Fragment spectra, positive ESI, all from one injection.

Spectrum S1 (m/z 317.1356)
81.0703:81[C6H9+] 95.0857:42[C7H11+] 105.0707:48[C8H9+] 107.0861:45[C8H11+] 119.0856:57[C9H11+] 121.0653:39 121.1014:57[C9H13+] 133.1020:48[C10H13+] 171.1181:70 186.1210:40 211.1488:43 253.1955:76 259.1689:42 271.2057:54 299.1252:999[C16H20NaO4+ (H2O lost)] 299.2000:92 300.1288:65 317.1368:496[C16H22NaO5+ (precursor)]
Call: Ion C16H22NaO5+, likely [M+Na]+ of C16H22O5; structure open. Estimated probability 0.93. Observed at 3.7 min.

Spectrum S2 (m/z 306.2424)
58.0657:159[C3H8N+] 91.0544:531[C7H7+] 92.0577:21 180.1022:37[C10H14NO2+] 181.1052:15 214.1804:281[C12H24NO2+ (C7H8 lost)] 306.2427:999[C19H32NO2+ (precursor)]
Call: Ion C19H32NO2+, likely [M]+ of C19H32NO2; structure open. Class: Benzene and substituted derivatives. Estimated probability 0.98. Observed at 3.8 min.
Candidates for C19H32NO2 [M]+, with the chance of each: C[N+](C)(CCCCCCCCCC(=O)O)Cc1ccccc1 (in silico), p=0.21 | none of these, p=0.79

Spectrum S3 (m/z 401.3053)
81.0703:96[C6H9+] 93.0701:121[C7H9+] 95.0857:301[C7H11+] 107.0857:128[C8H11+] 111.0807:110[C7H11O+] 121.1016:98[C9H13+] 129.0912:259[C7H13O2+] 133.1015:218[C10H13+] 145.1009:107[C11H13+] 147.1169:115[C11H15+] 159.1170:240[C12H15+] 171.1173:94[C13H15+] 185.1331:106[C14H17+] 227.1796:94[C17H23+] 253.1939:112 365.2856:112[C26H37O+ (2 H2O lost)] 383.2945:611[C26H39O2+ (H2O lost)] 401.3071:999[C26H41O3+ (precursor)]
Call: Composition C26H41O3+; not identified further. Estimated probability 1.00. Observed at 3.8 min.

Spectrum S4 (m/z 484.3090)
95.0858:196[C7H11+] 109.1016:62[C8H13+] 135.1171:73[C10H15+] 143.0858:77[C11H11+] 157.1020:78[C12H13+] 211.1489:74[C16H19+] 225.1635:62[C17H21+] 241.1590:69[C17H21O+] 253.1946:62[C19H25+] 271.2038:62 317.2250:61 335.2365:504[C24H31O+] 353.2483:999[C24H33O2+] 354.2514:71 359.1613:63 371.2582:593[C24H35O3+] 467.2827:276[C26H43O5S+ (NH3 lost)] 484.3084:228[C26H46NO5S+ (precursor)]
Call: Precursor ion composition C26H46NO5S+; no structure assigned. Observed at 3.8 min.

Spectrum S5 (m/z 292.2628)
58.0657:147[C3H8N+] 91.0543:522[C7H7+] 92.0577:15 108.0807:12 168.1020:46 200.2010:282[C12H26NO+ (C7H8 lost)] 292.2635:999[C19H34NO+ (precursor)]
Call: Ion C19H34NO+, likely [M]+ of C19H34NO; structure open. Class: Benzene and substituted derivatives. Estimated probability 0.97. Observed at 3.9 min.
Candidates for C19H34NO [M]+, with the chance of each: C[N+](C)(CCCCCCCCCCO)Cc1ccccc1 (in silico), p=0.22 | none of these, p=0.78

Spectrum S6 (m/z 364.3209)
58.0657:119[C3H8N+] 91.0543:415[C7H7+] 95.0857:14 159.1168:9 238.2542:14 254.2482:65[C16H32NO+] 256.2648:44[C16H34NO+] 272.2583:138[C16H34NO2+ (C7H8 lost)] 273.2590:10 364.3217:999[C23H42NO2+ (precursor)]
Call: Composition C23H42NO2+; not identified further. Class: Benzene and substituted derivatives. Estimated probability 1.00. Observed at 3.9 min.

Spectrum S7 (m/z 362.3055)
58.0657:148[C3H8N+] 67.0545:9 81.0699:8 83.0863:9 91.0544:344[C7H7+] 92.0577:13 133.0645:17[C9H9O+] 137.0603:9 252.2326:10 254.2488:61[C16H32NO+] 270.2425:187[C16H32NO2+ (C7H8 lost)] 271.2460:12 332.0999:9 346.2984:11 362.3058:999[C23H40NO2+ (precursor)]
Call: Composition C23H40NO2+; not identified further. Class: Benzene and substituted derivatives. Estimated probability 1.00. Observed at 3.9 min.

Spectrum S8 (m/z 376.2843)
58.0657:70[C3H8N+] 62.9822:103 91.0545:401[C7H7+] 107.0857:62[C8H11+] 157.1022:81[C12H13+] 162.0289:64 223.7845:57 244.7737:69 259.9015:70 284.2200:105 309.1056:90 376.2855:999[C23H38NO3+ (precursor)]
Call: Composition C23H38NO3+; not identified further. Estimated probability 0.90. Observed at 4.0 min.

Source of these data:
Organism or sample type: Rattus norvegicus
Instrument: Q Exactive
Preparation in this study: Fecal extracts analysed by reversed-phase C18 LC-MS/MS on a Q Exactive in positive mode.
Run details: setting: normal light-dark cycle; material: feces; treatment: prebiotic diet
Data set: ONR Primary - Rat - fecal
